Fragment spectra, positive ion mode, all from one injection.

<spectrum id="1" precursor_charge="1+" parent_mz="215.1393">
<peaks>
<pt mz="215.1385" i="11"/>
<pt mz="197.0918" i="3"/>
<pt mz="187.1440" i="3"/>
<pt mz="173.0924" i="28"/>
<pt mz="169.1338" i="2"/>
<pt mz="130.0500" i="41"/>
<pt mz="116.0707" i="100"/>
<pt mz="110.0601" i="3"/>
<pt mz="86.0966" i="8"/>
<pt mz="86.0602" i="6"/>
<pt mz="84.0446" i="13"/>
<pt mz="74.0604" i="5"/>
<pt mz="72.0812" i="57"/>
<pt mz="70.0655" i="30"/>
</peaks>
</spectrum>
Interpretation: Composition C10H19N2O3+; not identified further. Class: Carboxylic acids and derivatives. Confidence 1.00. Elutes at 3.5 min.
Annotated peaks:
70.0655 C4H8N+
72.0812 C4H10N+
74.0604 C3H8NO+
84.0446 C4H6NO+
86.0602 C4H8NO+
86.0966 C5H12N+
116.0707 C5H10NO2+ (loss of C5H9NO)
130.0500 C5H8NO3+ (loss of C5H11N)
173.0924 C7H13N2O3+ (loss of C3H6)
215.1385 C10H19N2O3+ (precursor)

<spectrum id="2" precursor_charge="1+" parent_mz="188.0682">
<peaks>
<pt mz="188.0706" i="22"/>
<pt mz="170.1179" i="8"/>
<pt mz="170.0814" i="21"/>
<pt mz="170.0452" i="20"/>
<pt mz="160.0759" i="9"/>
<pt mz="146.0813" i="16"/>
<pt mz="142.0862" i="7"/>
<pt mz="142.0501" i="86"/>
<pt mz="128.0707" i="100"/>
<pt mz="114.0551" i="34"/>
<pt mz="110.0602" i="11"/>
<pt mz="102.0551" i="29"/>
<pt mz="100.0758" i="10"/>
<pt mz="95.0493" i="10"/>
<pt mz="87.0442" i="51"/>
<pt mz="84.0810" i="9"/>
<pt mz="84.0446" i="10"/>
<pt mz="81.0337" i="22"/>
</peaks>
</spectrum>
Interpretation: Composition C9H11NNaO2+; not identified further. This ion alone may not settle the call. Confidence 0.96. Elutes at 3.6 min.
Annotated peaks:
81.0337 C5H5O+
84.0446 C4H6NO+
84.0810 C5H10N+
87.0442 C4H7O2+
95.0493 C6H7O+ (loss of C3H4NNaO)
100.0758 C5H10NO+ (loss of C4HNaO)
102.0551 C4H8NO2+ (loss of C5H3Na)
110.0602 C6H8NO+ (loss of C3H3NaO)
114.0551 C5H8NO2+ (loss of C4H3Na)
128.0707 C6H10NO2+ (loss of C3HNa)
188.0706 C9H11NNaO2+ (precursor)

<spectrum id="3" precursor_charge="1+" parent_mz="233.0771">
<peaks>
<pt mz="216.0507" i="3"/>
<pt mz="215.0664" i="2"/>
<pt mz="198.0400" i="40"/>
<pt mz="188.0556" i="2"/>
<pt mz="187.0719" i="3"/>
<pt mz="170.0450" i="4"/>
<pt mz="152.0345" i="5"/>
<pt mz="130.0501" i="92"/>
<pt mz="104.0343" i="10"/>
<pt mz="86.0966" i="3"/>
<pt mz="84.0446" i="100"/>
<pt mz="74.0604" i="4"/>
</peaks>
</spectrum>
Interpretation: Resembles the [M+H]+ spectrum of Aceglutamide (CC(=O)NC(CCC(N)=O)C(=O)O, m/z 189.0870); the precursor differs by +CO2. That gives C8H12N2O6 ([M+H]+). The scaffold is a hypothesis. Elutes at 3.8 min.
Annotated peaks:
84.0446 C4H6NO+
104.0343 C3H6NO3+
130.0501 C5H8NO3+
187.0719 C7H11N2O4+ (loss of CH2O2)
188.0556 C7H10NO5+ (loss of CH3NO)
215.0664 C8H11N2O5+ (loss of H2O)
216.0507 C8H10NO6+ (loss of NH3)

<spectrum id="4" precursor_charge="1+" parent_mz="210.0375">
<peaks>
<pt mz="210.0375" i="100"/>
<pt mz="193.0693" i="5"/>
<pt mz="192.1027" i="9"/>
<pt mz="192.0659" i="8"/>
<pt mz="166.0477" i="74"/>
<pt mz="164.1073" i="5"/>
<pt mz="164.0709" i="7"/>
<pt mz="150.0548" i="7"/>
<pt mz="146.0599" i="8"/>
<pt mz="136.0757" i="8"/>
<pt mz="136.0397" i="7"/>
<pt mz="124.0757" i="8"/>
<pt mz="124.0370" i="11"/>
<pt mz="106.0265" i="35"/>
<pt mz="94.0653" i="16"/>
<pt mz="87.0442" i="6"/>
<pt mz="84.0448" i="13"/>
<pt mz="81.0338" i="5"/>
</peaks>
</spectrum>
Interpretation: Ion C7H9NNaO5+, likely [M+Na]+ of C7H9NO5; structure open. Confidence 0.97. Elutes at 3.8 min.
Annotated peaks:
81.0338 C5H5O+
84.0448 C4H6NO+
87.0442 C4H7O2+
106.0265 C4H5NNaO+
124.0370 C4H7NNaO2+ (loss of C3H2O3)
136.0397 C7H6NO2+ (loss of H3NaO3)
166.0477 C6H9NNaO3+ (loss of CO2)
210.0375 C7H9NNaO5+ (precursor)

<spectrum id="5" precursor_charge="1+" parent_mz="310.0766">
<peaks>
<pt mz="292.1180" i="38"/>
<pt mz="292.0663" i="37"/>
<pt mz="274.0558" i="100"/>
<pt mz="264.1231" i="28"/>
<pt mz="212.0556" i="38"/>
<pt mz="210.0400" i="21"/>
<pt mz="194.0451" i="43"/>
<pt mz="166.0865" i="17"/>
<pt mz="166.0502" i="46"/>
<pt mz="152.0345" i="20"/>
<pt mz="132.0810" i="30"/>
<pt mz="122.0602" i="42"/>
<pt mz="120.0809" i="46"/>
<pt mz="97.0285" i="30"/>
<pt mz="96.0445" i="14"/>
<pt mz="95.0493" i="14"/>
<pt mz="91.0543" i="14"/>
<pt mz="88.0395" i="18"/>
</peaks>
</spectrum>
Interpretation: Best ion formula, uncertain: C10H16NO10+. Confidence 0.59. Elutes at 3.9 min.
Annotated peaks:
88.0395 C3H6NO2+
91.0543 C7H7+
95.0493 C6H7O+
96.0445 C5H6NO+
97.0285 C5H5O2+
120.0809 C8H10N+
122.0602 C7H8NO+
152.0345 C7H6NO3+
166.0502 C8H8NO3+
194.0451 C9H8NO4+
210.0400 C9H8NO5+
212.0556 C9H10NO5+ (loss of CH6O5)
274.0558 C10H12NO8+ (loss of 2 H2O)
292.0663 C10H14NO9+ (loss of H2O)

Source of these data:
Sample origin: Solanum lycopersicum
Mass spectrometer: Q Exactive
Study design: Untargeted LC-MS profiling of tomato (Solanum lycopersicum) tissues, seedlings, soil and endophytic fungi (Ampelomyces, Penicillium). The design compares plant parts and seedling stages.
Sample metadata: material: Mesocarp; extract: methanol-water (1:1); method: Scherzo column, positive ESI, Q Exactive
Dataset: Tomato Endophyte Positive Mode
